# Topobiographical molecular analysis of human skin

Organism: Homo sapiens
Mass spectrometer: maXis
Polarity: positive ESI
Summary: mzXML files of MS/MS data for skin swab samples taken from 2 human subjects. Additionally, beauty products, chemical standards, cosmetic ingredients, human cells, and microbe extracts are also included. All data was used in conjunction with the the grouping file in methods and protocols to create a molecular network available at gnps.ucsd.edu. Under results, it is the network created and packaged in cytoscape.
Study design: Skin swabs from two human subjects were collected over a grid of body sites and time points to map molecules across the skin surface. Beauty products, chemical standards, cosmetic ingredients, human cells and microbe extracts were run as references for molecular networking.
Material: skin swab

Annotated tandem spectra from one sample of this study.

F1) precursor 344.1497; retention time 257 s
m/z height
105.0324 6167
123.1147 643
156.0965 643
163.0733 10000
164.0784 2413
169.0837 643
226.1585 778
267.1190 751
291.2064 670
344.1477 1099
The ion is C19H22NO5+.
Peak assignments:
- m/z 105.0324 C7H5O+
- m/z 123.1147 C9H15+
- m/z 163.0733 C10H11O2+ loss of C9H11NO3
- m/z 169.0837 C9H13O3+ loss of C10H9NO2
- m/z 226.1585 C16H20N+ loss of C3H2O5
- m/z 267.1190 C14H19O5+ loss of C5H3N
- m/z 344.1477 precursor

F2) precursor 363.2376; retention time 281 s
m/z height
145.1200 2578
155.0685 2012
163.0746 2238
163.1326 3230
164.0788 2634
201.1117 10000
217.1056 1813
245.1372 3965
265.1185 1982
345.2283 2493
Ion C18H35O7+, likely [M+H]+ of C18H34O7; structure open.
Peak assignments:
- m/z 145.1200 C8H17O2+
- m/z 155.0685 C8H11O3+
- m/z 163.0746 C10H11O2+
- m/z 163.1326 C8H19O3+
- m/z 201.1117 C10H17O4+ loss of C8H18O3
- m/z 217.1056 C10H17O5+ loss of C8H18O2
- m/z 245.1372 C12H21O5+ loss of C6H14O2
- m/z 345.2283 C18H33O6+ loss of H2O

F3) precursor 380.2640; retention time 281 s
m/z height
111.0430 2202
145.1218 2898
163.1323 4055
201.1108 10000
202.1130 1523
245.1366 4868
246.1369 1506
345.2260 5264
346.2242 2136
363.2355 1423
The ion is C18H38NO7+.
Peak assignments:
- m/z 111.0430 C6H7O2+
- m/z 145.1218 C8H17O2+
- m/z 163.1323 C8H19O3+
- m/z 201.1108 C10H17O4+ loss of C8H21NO3
- m/z 345.2260 C18H33O6+ loss of H2O + NH3
- m/z 346.2242 C17H32NO6+ loss of CH6O
- m/z 363.2355 C18H35O7+ loss of NH3

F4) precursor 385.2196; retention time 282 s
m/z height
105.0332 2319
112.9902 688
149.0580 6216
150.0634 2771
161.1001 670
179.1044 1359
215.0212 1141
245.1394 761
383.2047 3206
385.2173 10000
Ion C18H34NaO7+, likely [M+Na]+ of C18H34O7; structure open. Another ion of the same compound would help confirm this.
Peak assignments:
- m/z 105.0332 C7H5O+
- m/z 245.1394 C12H21O5+ loss of C6H13NaO2
- m/z 385.2173 precursor

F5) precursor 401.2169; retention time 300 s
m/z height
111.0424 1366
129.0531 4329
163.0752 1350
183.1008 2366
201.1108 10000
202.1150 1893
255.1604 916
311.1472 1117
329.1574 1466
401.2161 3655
The ion is C20H33O8+.
Peak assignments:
- m/z 111.0424 C6H7O2+
- m/z 129.0531 C6H9O3+
- m/z 163.0752 C10H11O2+
- m/z 183.1008 C10H15O3+
- m/z 201.1108 C10H17O4+
- m/z 255.1604 C14H23O4+ loss of C6H10O4
- m/z 311.1472 C16H23O6+ loss of C4H10O2
- m/z 329.1574 C16H25O7+ loss of C4H8O
- m/z 401.2161 precursor

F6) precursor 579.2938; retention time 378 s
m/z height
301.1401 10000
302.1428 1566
The ion is C32H44NaO8+.

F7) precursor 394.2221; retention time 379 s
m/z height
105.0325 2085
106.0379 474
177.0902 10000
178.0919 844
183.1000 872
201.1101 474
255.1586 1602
Ion C21H32NO6+, likely [M+NH4]+ of C21H28O6; structure open.
Peak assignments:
- m/z 105.0325 C7H5O+
- m/z 177.0902 C11H13O2+
- m/z 183.1000 C10H15O3+
- m/z 201.1101 C10H17O4+ loss of C11H15NO2
- m/z 255.1586 C14H23O4+ loss of C7H9NO2

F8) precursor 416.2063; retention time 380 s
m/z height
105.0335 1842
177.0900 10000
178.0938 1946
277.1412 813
The ion is C21H31NNaO6+. Another ion of the same compound would help confirm this.
Peak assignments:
- m/z 105.0335 C7H5O+
- m/z 177.0900 C11H13O2+

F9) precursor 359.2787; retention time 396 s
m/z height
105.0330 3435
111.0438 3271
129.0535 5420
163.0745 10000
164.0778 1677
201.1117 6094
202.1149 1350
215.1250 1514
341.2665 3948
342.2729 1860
Ion C20H39O5+, likely [M+H]+ of C20H38O5; structure open.
Peak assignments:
- m/z 105.0330 C7H5O+
- m/z 111.0438 C6H7O2+
- m/z 129.0535 C6H9O3+
- m/z 163.0745 C10H11O2+ loss of C10H28O3
- m/z 201.1117 C10H17O4+ loss of C10H22O
- m/z 215.1250 C11H19O4+ loss of C9H20O
- m/z 341.2665 C20H37O4+ loss of H2O

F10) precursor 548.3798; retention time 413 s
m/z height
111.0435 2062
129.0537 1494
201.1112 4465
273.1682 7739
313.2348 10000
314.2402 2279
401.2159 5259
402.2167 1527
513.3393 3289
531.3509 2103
Ion C28H54NO9+, likely [M+NH4]+ of C28H50O9; structure open. Class: Fatty Acyls.
Peak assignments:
- m/z 111.0435 C6H7O2+
- m/z 129.0537 C6H9O3+
- m/z 201.1112 C10H17O4+
- m/z 273.1682 C14H25O5+
- m/z 313.2348 C18H33O4+
- m/z 513.3393 C28H49O8+ loss of H2O + NH3
- m/z 531.3509 C28H51O9+ loss of NH3

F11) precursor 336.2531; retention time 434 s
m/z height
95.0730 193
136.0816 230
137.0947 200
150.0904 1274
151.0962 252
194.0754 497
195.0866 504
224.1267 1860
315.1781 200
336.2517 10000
The ion is C20H34NO3+.
Peak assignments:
- m/z 137.0947 C9H13O+ loss of C11H21NO2
- m/z 150.0904 C9H12NO+ loss of C11H22O2
- m/z 224.1267 C12H18NO3+ loss of C8H16
- m/z 336.2517 precursor

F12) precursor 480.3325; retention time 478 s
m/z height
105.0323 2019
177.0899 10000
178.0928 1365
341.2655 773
Ion C27H46NO6+, likely [M+NH4]+ of C27H42O6; structure open.
Peak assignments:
- m/z 105.0323 C7H5O+
- m/z 177.0899 C11H13O2+
- m/z 341.2655 C20H37O4+ loss of C7H9NO2
